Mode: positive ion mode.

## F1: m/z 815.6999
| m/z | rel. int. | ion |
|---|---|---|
| 86.0986 | 1 |  |
| 125.0001 | 4 | C2H6O4P+ |
| 166.0623 | 1 |  |
| 184.0726 | 35 |  |
| 184.8578 | 3 |  |
| 184.9641 | 2 |  |
| 185.0654 | 2 |  |
| 185.1684 | 2 |  |
| 614.6179 | 1 |  |
| 738.6072 | 1 |  |
| 797.6810 | 13 |  |
| 813.0898 | 6 |  |
| 815.6893 | 100 |  |
ID: Lipid: SM 42:1;O2 (C47H95N2O6P, [M+H]+). Sum composition; the individual chains are not resolved. It comes off at 499 s.

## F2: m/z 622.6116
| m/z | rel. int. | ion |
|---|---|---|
| 252.2695 | 5 | C17H34N+ |
| 264.2675 | 56 | C18H34N+ |
| 282.2802 | 9 | C18H36NO+ |
| 340.3583 | 3 |  |
| 586.5887 | 11 | C40H76NO+ (loss of 2 H2O) |
| 604.6000 | 100 | C40H78NO2+ (loss of H2O) |
| 622.6138 | 25 | precursor |
ID: Fragments are those of a ceramide. Mass fits Cer 18:1;O2/22:0, C40H79NO3, as [M+H]+. Double-bond positions are not determined. It comes off at 500 s.

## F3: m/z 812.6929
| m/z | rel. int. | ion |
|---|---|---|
| 184.0728 | 2 |  |
| 264.2688 | 22 | C18H34N+ |
| 282.2786 | 3 |  |
| 614.6199 | 15 | C42H80NO+ |
| 616.6370 | 2 |  |
| 632.6308 | 47 | C42H82NO2+ |
| 650.6407 | 7 | C42H84NO3+ |
| 794.6821 | 100 | C48H92NO7+ (loss of H2O) |
| 812.6898 | 40 | precursor |
ID: Likely formula C48H93NO8 ([M+H]+, ion C48H94NO8+). Likely class: Sphingolipids. Confidence 1.00. It comes off at 500 s.

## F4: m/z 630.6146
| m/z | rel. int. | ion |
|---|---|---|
| 250.2525 | 1 |  |
| 252.2681 | 4 | C17H34N+ |
| 262.2524 | 17 | C18H32N+ |
| 264.2681 | 38 | C18H34N+ |
| 280.2636 | 2 | C18H34NO+ |
| 282.2782 | 6 | C18H36NO+ |
| 600.6060 | 3 | C41H78NO+ (loss of CH2O) |
| 612.6033 | 13 | C42H78NO+ (loss of H2O) |
| 628.6051 | 1 |  |
| 630.6147 | 100 | precursor |
ID: The ion is C42H80NO2+. Likely class: Sphingolipids. Confidence 1.00. It comes off at 507 s.

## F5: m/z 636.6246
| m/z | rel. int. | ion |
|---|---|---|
| 250.2531 | 13 | C17H32N+ |
| 252.2685 | 6 | C17H34N+ |
| 264.2684 | 50 | C18H34N+ |
| 268.2623 | 2 |  |
| 282.2790 | 11 | C18H36NO+ |
| 354.3722 | 2 |  |
| 588.6041 | 5 | C40H78NO+ (loss of CH4O2) |
| 600.6052 | 20 | C41H78NO+ (loss of 2 H2O) |
| 618.6147 | 100 | C41H80NO2+ (loss of H2O) |
| 636.6251 | 26 | precursor |
ID: Fragments are those of a ceramide. Mass fits Cer 18:1;O2/23:0, C41H81NO3, as [M+H]+. Double-bond positions are not determined. It comes off at 520 s.

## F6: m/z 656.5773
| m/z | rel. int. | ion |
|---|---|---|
| 183.1717 | 1 |  |
| 239.2365 | 1 |  |
| 252.9838 | 2 |  |
| 281.0074 | 2 |  |
| 309.0470 | 3 |  |
| 355.2828 | 3 | C21H39O4+ |
| 369.2957 | 2 |  |
| 383.3133 | 41 | C23H43O4+ |
| 411.3435 | 18 |  |
| 439.3766 | 45 | C27H51O4+ |
| 467.3908 | 2 |  |
| 467.4078 | 4 | C29H55O4+ |
| 495.4394 | 18 | C31H59O4+ |
| 523.4664 | 15 |  |
| 551.4996 | 9 | C35H67O4+ |
| 579.5342 | 2 | C37H71O4+ (loss of C2H7NO2) |
| 591.3740 | 5 |  |
| 621.4213 | 1 |  |
| 621.5748 | 3 |  |
| 638.6080 | 2 |  |
| 639.5631 | 2 |  |
| 656.5773 | 100 | precursor |
ID: Lipid: TG 36:0 (C39H74O6, [M+NH4]+). Only the total of carbons and double bonds is known. It comes off at 523 s.

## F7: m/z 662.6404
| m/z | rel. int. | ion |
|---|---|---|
| 250.2516 | 3 |  |
| 262.2531 | 35 | C18H32N+ |
| 264.2685 | 2 |  |
| 276.2675 | 8 | C19H34N+ |
| 280.2636 | 5 | C18H34NO+ |
| 614.6237 | 3 |  |
| 626.6160 | 11 |  |
| 644.6306 | 100 | C43H82NO2+ (loss of H2O) |
| 662.6380 | 27 | precursor |
ID: Likely formula C43H83NO3 ([M+H]+, ion C43H84NO3+). Confidence 0.98. It comes off at 524 s.

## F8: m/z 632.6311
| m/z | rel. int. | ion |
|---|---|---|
| 252.2681 | 10 | C17H34N+ |
| 264.2676 | 61 | C18H34N+ |
| 282.2784 | 16 | C18H36NO+ |
| 368.3876 | 4 | C24H50NO+ |
| 602.6193 | 6 | C41H80NO+ (loss of CH2O) |
| 614.6201 | 23 | C42H80NO+ (loss of H2O) |
| 630.6117 | 2 |  |
| 632.6290 | 100 | precursor |
ID: The ion is C42H82NO2+. Likely class: Sphingolipids. Confidence 1.00. It comes off at 531 s.

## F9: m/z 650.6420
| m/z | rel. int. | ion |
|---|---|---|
| 252.2681 | 14 | C17H34N+ |
| 264.2676 | 57 | C18H34N+ |
| 282.2787 | 22 | C18H36NO+ |
| 368.3875 | 6 | C24H50NO+ |
| 602.6208 | 11 | C41H80NO+ (loss of CH4O2) |
| 614.6201 | 38 | C42H80NO+ (loss of 2 H2O) |
| 630.6146 | 3 |  |
| 632.6293 | 100 | C42H82NO2+ (loss of H2O) |
| 650.6391 | 24 | precursor |
ID: Level 3: Cer 18:1;O2/24:0 | C42H83NO3 | [M+H]+. It comes off at 531 s.

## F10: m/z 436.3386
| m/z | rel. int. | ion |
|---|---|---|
| 71.0863 | 3 | C5H11+ |
| 88.1105 | 3 |  |
| 102.1310 | 3 |  |
| 113.1330 | 5 | C8H17+ |
| 149.0233 | 57 | C8H5O3+ |
| 167.0338 | 10 | C8H7O4+ |
| 171.1011 | 2 |  |
| 261.1496 | 3 |  |
| 261.1797 | 3 |  |
| 279.1551 | 16 |  |
| 335.1889 | 3 |  |
| 353.1742 | 2 |  |
| 353.2212 | 6 |  |
| 376.0121 | 2 |  |
| 391.2847 | 68 | C24H39O4+ (loss of C2H7N) |
| 401.2246 | 3 |  |
| 419.2168 | 3 |  |
| 419.2645 | 2 |  |
| 419.3010 | 2 |  |
| 419.3270 | 2 |  |
| 419.3747 | 2 |  |
| 436.3394 | 100 | precursor |
ID: Likely formula C26H42O4 ([M+NH4]+, ion C26H46NO4+). Likely class: Benzene and substituted derivatives. Confidence 0.91. It comes off at 539 s.

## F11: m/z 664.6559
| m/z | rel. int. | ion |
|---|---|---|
| 252.2693 | 4 |  |
| 264.2687 | 40 | C18H34N+ |
| 278.2845 | 7 | C19H36N+ |
| 282.2794 | 7 | C18H36NO+ |
| 616.6374 | 3 |  |
| 628.6346 | 13 | C43H82NO+ (loss of 2 H2O) |
| 646.6472 | 100 | C43H84NO2+ (loss of H2O) |
| 664.6564 | 22 | precursor |
ID: [M+H]+ of Cer 18:1;O2/25:0, C43H85NO3 (rule-based lipid annotation). It comes off at 543 s.

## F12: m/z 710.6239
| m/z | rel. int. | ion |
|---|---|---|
| 184.0760 | 2 |  |
| 239.2310 | 1 |  |
| 265.2519 | 1 | C18H33O+ |
| 411.3462 | 23 | C25H47O4+ |
| 412.3874 | 1 |  |
| 429.3748 | 2 |  |
| 437.3622 | 19 | C27H49O4+ |
| 439.3785 | 9 | C27H51O4+ |
| 465.3906 | 11 | C29H53O4+ |
| 467.4085 | 7 | C29H55O4+ |
| 493.4244 | 12 | C31H57O4+ |
| 495.4378 | 3 | C31H59O4+ |
| 521.4542 | 7 | C33H61O4+ |
| 549.4836 | 10 | C35H65O4+ |
| 577.5154 | 18 | C37H69O4+ |
| 627.5311 | 3 |  |
| 658.4007 | 1 |  |
| 674.6734 | 2 |  |
| 674.7143 | 1 |  |
| 692.6873 | 13 |  |
| 693.6442 | 1 |  |
| 710.6281 | 100 | precursor |
ID: Lipid: TG 40:1 (C43H80O6, [M+NH4]+). Only the total of carbons and double bonds is known. It comes off at 549 s.

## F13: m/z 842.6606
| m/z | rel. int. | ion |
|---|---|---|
| 184.0728 | 13 |  |
| 185.0760 | 1 |  |
| 197.0791 | 2 |  |
| 249.1123 | 1 |  |
| 303.1589 | 1 |  |
| 335.1857 | 1 |  |
| 452.5207 | 1 | C31H66N+ |
| 625.5047 | 1 |  |
| 659.5328 | 1 |  |
| 745.5855 | 1 |  |
| 761.5832 | 1 |  |
| 783.5180 | 1 |  |
| 784.5499 | 2 |  |
| 784.5827 | 4 | C44H83NO8P+ (loss of C4H10) |
| 793.6051 | 15 | C47H86O7P+ (loss of CH7NO) |
| 824.5488 | 1 |  |
| 824.7090 | 1 |  |
| 825.6412 | 1 | C48H90O8P+ (loss of NH3) |
| 825.6682 | 1 |  |
| 839.9926 | 1 |  |
| 842.6714 | 100 | precursor |
ID: phosphatidylcholine; PC 40:2; C48H92NO8P; [M+H]+. Only the total of carbons and double bonds is known. It comes off at 550 s.

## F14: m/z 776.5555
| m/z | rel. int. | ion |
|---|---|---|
| 184.0721 | 6 |  |
| 198.0993 | 2 |  |
| 307.3051 | 1 |  |
| 354.2830 | 1 |  |
| 385.2712 | 22 |  |
| 386.2815 | 1 |  |
| 392.2903 | 11 | C20H43NO4P+ |
| 477.3679 | 1 |  |
| 508.2869 | 2 |  |
| 577.5175 | 11 | C37H69O4+ |
| 591.3612 | 1 |  |
| 601.5002 | 1 |  |
| 627.5167 | 1 |  |
| 635.5325 | 3 |  |
| 635.5557 | 1 |  |
| 635.5807 | 1 |  |
| 746.9921 | 1 |  |
| 758.5115 | 2 |  |
| 758.5482 | 1 | C45H77NO6P+ (loss of H2O) |
| 758.7106 | 1 |  |
| 776.5613 | 100 | precursor |
ID: The ion is C45H79NO7P+. Likely class: Glycerophospholipids. Confidence 1.00. It comes off at 554 s.

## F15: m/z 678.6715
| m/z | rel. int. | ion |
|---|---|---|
| 252.2677 | 3 |  |
| 264.2693 | 40 | C18H34N+ |
| 282.2803 | 6 | C18H36NO+ |
| 292.3008 | 2 |  |
| 630.6600 | 3 |  |
| 642.6520 | 12 | C44H84NO+ (loss of 2 H2O) |
| 660.6640 | 100 | C44H86NO2+ (loss of H2O) |
| 678.6729 | 26 | precursor |
ID: Fragments are those of a ceramide. Mass fits Cer 18:1;O2/26:0, C44H87NO3, as [M+H]+. Double-bond positions are not determined. It comes off at 556 s.

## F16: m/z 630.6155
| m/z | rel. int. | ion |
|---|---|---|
| 250.2559 | 2 |  |
| 262.2527 | 21 | C18H32N+ |
| 264.2687 | 2 | C18H34N+ |
| 280.2642 | 4 | C18H34NO+ |
| 368.3825 | 1 |  |
| 392.3903 | 2 | C26H50NO+ |
| 600.6053 | 1 | C41H78NO+ (loss of CH2O) |
| 612.6033 | 18 | C42H78NO+ (loss of H2O) |
| 613.4569 | 1 |  |
| 630.6140 | 100 | precursor |
ID: The ion is C42H80NO2+. Confidence 1.00. It comes off at 579 s.

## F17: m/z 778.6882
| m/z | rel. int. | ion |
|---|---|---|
| 184.0727 | 4 |  |
| 221.0468 | 7 |  |
| 237.0436 | 2 |  |
| 311.2580 | 2 | C19H35O3+ |
| 461.2953 | 3 |  |
| 473.3269 | 12 |  |
| 481.4228 | 2 | C30H57O4+ |
| 493.4203 | 2 |  |
| 505.4253 | 4 | C32H57O4+ |
| 507.4344 | 32 |  |
| 519.4362 | 6 |  |
| 521.4540 | 18 | C33H61O4+ |
| 533.4510 | 7 |  |
| 535.4727 | 17 | C34H63O4+ |
| 547.4724 | 2 | C35H63O4+ |
| 549.4846 | 2 | C35H65O4+ |
| 637.5193 | 2 |  |
| 713.5766 | 2 |  |
| 725.5997 | 4 |  |
| 743.6161 | 40 |  |
| 761.6305 | 7 |  |
| 778.6792 | 100 |  |
ID: triacylglycerol; TG 45:2; C48H88O6; [M+NH4]+. It comes off at 585 s.

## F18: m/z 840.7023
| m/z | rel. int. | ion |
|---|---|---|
| 59.0625 | 2 |  |
| 184.0721 | 2 |  |
| 293.2266 | 1 |  |
| 311.2366 | 1 | C22H31O+ |
| 495.4379 | 22 | C31H59O4+ |
| 523.4672 | 2 |  |
| 567.4371 | 4 | C37H59O4+ |
| 575.4977 | 1 |  |
| 595.4723 | 3 | C39H63O4+ |
| 599.5025 | 1 | C39H67O4+ |
| 623.5029 | 4 | C41H67O4+ |
| 651.5239 | 1 |  |
| 655.5613 | 1 | C43H75O4+ |
| 657.6215 | 1 |  |
| 763.5087 | 1 |  |
| 775.5328 | 2 |  |
| 781.4834 | 1 |  |
| 781.6116 | 2 |  |
| 782.5579 | 4 |  |
| 823.6793 | 3 | C53H91O6+ (loss of NH3) |
| 838.0394 | 1 |  |
| 840.6975 | 100 |  |
ID: [M+NH4]+ of TG 50:6, C53H90O6 (rule-based lipid annotation). It comes off at 585 s.

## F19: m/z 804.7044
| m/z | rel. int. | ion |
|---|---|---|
| 184.0726 | 10 |  |
| 237.2191 | 2 |  |
| 264.2688 | 3 | C18H34N+ |
| 311.2582 | 3 | C19H35O3+ |
| 413.2660 | 15 | C26H37O4+ |
| 414.2690 | 15 |  |
| 502.4941 | 2 |  |
| 507.4463 | 4 |  |
| 509.4566 | 3 | C32H61O4+ |
| 519.4392 | 5 | C33H59O4+ |
| 520.5034 | 2 |  |
| 533.4545 | 36 | C34H61O4+ |
| 535.4692 | 3 | C34H63O4+ |
| 545.4551 | 3 | C35H61O4+ |
| 547.4717 | 18 | C35H63O4+ |
| 559.4709 | 2 | C36H63O4+ |
| 561.4823 | 8 |  |
| 621.4755 | 3 |  |
| 745.4729 | 4 |  |
| 786.7674 | 9 |  |
| 787.6711 | 2 |  |
| 804.6961 | 100 |  |
ID: triacylglycerol; TG 47:3; C50H90O6; [M+NH4]+. Sum composition; the individual chains are not resolved. It comes off at 587 s.

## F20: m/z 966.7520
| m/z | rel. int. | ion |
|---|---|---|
| 291.2066 | 1 |  |
| 309.2177 | 1 |  |
| 313.2739 | 1 | C19H37O3+ |
| 621.4842 | 14 | C41H65O4+ |
| 623.4977 | 11 |  |
| 649.5261 | 1 |  |
| 693.4594 | 1 |  |
| 693.4899 | 2 | C47H65O4+ |
| 695.5007 | 1 | C47H67O4+ |
| 949.7189 | 2 |  |
| 949.7504 | 1 |  |
| 949.7809 | 1 |  |
| 966.7488 | 100 | precursor |
ID: triacylglycerol; TG 60:13; C63H96O6; [M+NH4]+. It comes off at 588 s.

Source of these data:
Source: Mus musculus
Study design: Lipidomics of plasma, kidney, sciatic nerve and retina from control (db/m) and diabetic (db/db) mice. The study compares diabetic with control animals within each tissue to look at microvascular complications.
Enos background: +/+
Material: kidney
Genotype: db/m
Health: control
Dataset: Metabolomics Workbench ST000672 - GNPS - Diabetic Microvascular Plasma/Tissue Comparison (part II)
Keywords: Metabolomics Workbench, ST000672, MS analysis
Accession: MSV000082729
